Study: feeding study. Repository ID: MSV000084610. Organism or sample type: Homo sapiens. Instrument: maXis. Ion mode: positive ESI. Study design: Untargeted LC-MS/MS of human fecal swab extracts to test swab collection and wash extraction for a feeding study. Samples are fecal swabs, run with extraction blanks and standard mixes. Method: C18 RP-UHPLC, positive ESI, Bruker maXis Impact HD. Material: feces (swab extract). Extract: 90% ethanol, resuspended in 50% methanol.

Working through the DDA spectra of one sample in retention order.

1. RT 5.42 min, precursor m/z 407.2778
++++ [above 50% of base peak]	243.137, 307.241 [C23H31+], 353.247 [C24H33O2+ (loss of 3 H2O)]
+++ [15-50%]	145.101 [C11H13+], 147.117 [C11H15+], 159.116 [C12H15+], 197.132 [C15H17+], 199.147 [C15H19+], 213.163 [C16H21+], 225.162, 308.245, 335.236 [C24H31O+ (loss of H8O4)], 354.249, 371.257 [C24H35O3+ (loss of 2 H2O)]
-> Neutral formula C24H38O5 ([M+H]+); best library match 3-alpha-7-beta-12-keto, SMILES CC(CCC(=O)O)C1CCC2C3C(O)CC4CC(O)CCC4(C)C3CC(=O)C12C.

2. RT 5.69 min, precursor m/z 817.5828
++++ [above 50% of base peak]	355.264 [C24H35O2+], 373.275 [C24H37O3+]
+++ [15-50%]	356.267, 374.278
++ [4-15%]	337.253 [C24H33O+], 357.271
+ [below 4%]	245.154, 319.243, 375.281, 391.285
-> The ion is C48H81O10+. Confidence 1.00.

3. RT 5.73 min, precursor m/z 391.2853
++++ [above 50% of base peak]	355.264 [C24H35O2+ (loss of 2 H2O)]
+++ [15-50%]	133.102 [C10H13+], 145.102 [C11H13+], 147.118 [C11H15+], 159.117 [C12H15+], 161.133 [C12H17+], 213.165 [C16H21+], 356.268
++ [4-15%]	105.071 [C8H9+], 107.086 [C8H11+], 119.087 [C9H11+], 199.149 [C15H19+], 227.180 [C17H23+], 337.254 [C24H33O+ (loss of 3 H2O)]
-> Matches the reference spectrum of cholic acid. Formula C24H40O5, ion [M+H-H2O]+, structure CC(CCC(=O)O)C1CCC2C3C(O)CC4CC(O)CCC4(C)C3CC(O)C12C. A positional isomer or stereoisomer could give the same spectrum.

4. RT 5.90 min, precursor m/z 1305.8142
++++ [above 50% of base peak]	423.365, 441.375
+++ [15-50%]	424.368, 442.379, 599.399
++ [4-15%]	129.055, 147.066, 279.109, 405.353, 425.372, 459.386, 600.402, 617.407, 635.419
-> Not annotated.

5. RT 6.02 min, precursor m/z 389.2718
++++ [above 50% of base peak]	389.272 [C24H37O4+ (precursor)]
+++ [15-50%]	133.102 [C10H13+], 135.119 [C10H15+], 145.104, 157.103 [C12H13+], 159.118 [C12H15+], 173.134 [C13H17+], 175.114, 353.250 [C24H33O2+ (loss of 2 H2O)], 371.262 [C24H35O3+ (loss of H2O)]
++ [4-15%]	121.102 [C9H13+], 147.119, 163.113 [C11H15O+], 355.266
-> The ion is C24H37O4+. Likely class: Steroids and steroid derivatives. Confidence 1.00.

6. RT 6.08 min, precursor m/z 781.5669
++++ [above 50% of base peak]	355.267 [C24H35O2+], 373.277 [C24H37O3+]
+++ [15-50%]	337.256 [C24H33O+], 356.270, 374.281, 391.288 [C24H39O4+]
++ [4-15%]	338.259, 357.276, 392.292
+ [below 4%]	319.245, 375.284
-> The ion is C48H77O8+. Confidence 1.00.

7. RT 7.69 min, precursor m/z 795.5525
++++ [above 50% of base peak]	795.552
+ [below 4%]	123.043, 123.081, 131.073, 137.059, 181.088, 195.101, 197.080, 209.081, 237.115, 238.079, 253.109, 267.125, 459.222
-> No confident match or formula.

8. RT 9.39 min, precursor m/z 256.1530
++++ [above 50% of base peak]	137.096 [C9H13O+]
+++ [15-50%]	95.085 [C7H11+], 123.080, 138.098, 139.075 [C8H11O2+], 179.106 [C11H15O2+ (loss of C2H7NO2)]
++ [4-15%]	99.045 [C5H7O2+], 107.085 [C8H11+], 109.099, 119.086 [C9H11+], 121.063, 121.101 [C9H13+], 122.068, 161.092
-> The ion is C13H22NO4+. Confidence 0.97.

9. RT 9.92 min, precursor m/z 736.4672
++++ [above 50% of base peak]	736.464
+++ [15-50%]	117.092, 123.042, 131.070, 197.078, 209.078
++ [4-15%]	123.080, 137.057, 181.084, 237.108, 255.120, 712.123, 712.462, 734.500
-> No confident match or formula.

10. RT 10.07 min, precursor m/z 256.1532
++++ [above 50% of base peak]	137.096 [C9H13O+]
+++ [15-50%]	123.080, 139.075 [C8H11O2+], 179.107 [C11H15O2+ (loss of C2H7NO2)]
++ [4-15%]	91.054 [C7H7+], 95.086 [C7H11+], 97.065 [C6H9O+], 99.044 [C5H7O2+], 105.069 [C8H9+], 109.102 [C8H13+], 111.045 [C6H7O2+], 111.081 [C7H11O+], 121.101 [C9H13+], 138.100
-> The ion is C13H22NO4+. Confidence 0.97.

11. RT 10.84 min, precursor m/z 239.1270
++++ [above 50% of base peak]	123.080
+++ [15-50%]	105.070 [C8H9+], 107.086 [C8H11+], 109.066 [C7H9O+], 111.080 [C7H11O+], 121.064 [C8H9O+], 121.101 [C9H13+], 133.100 [C10H13+], 135.116 [C10H15+], 137.095, 159.118 [C12H15+ (loss of CH4O4)]
++ [4-15%]	111.043 [C6H7O2+], 177.128 [C12H17O+ (loss of CH2O3)], 179.103
-> The ion is C13H19O4+. Confidence 0.96.
Structure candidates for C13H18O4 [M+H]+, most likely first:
- CC12C=CC3(OO1)C(C)(C)CCC(=O)C3(C)O2, p=0.12
- other, p=0.88

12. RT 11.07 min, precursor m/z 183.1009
++++ [above 50% of base peak]	123.080
+++ [15-50%]	116.972
++ [4-15%]	81.074, 85.029 [C4H5O2+ (loss of C6H10O)], 91.053, 93.070 [C7H9+ (loss of C3H6O3)], 95.085 [C7H11+ (loss of C3H4O3)], 98.957, 103.056 [C8H7+ (loss of C2H8O3)], 105.045, 105.070 [C8H9+ (loss of C2H6O3)], 124.082, 125.094
-> The ion is C10H15O3+. Confidence 0.99.

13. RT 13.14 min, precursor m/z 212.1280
++++ [above 50% of base peak]	96.081 [C6H10N+], 110.097 [C7H12N+], 111.081 [C7H11O+], 112.076 [C6H10NO+]
+++ [15-50%]	91.055 [C7H7+], 93.070 [C7H9+], 95.074, 152.107 [C9H14NO+ (loss of C2H4O2)], 153.091 [C9H13O2+ (loss of C2H5NO)], 212.129 [C11H18NO3+ (precursor)]
++ [4-15%]	81.059, 97.065 [C6H9O+], 135.080 [C9H11O+ (loss of C2H7NO2)], 154.087 [C8H12NO2+ (loss of C3H6O)]
-> The ion is C11H18NO3+. Confidence 0.99.

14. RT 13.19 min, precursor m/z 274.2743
++++ [above 50% of base peak]	274.274 [C16H36NO2+ (precursor)]
+++ [15-50%]	256.263 [C16H34NO+ (loss of H2O)]
++ [4-15%]	88.076, 106.086
+ [below 4%]	70.065, 97.065 [C6H9O+], 100.076, 102.091, 109.067, 123.081, 137.096, 230.249 [C14H32NO+ (loss of C2H4O)], 254.249, 257.267
-> The ion is C16H36NO2+. Confidence 1.00.
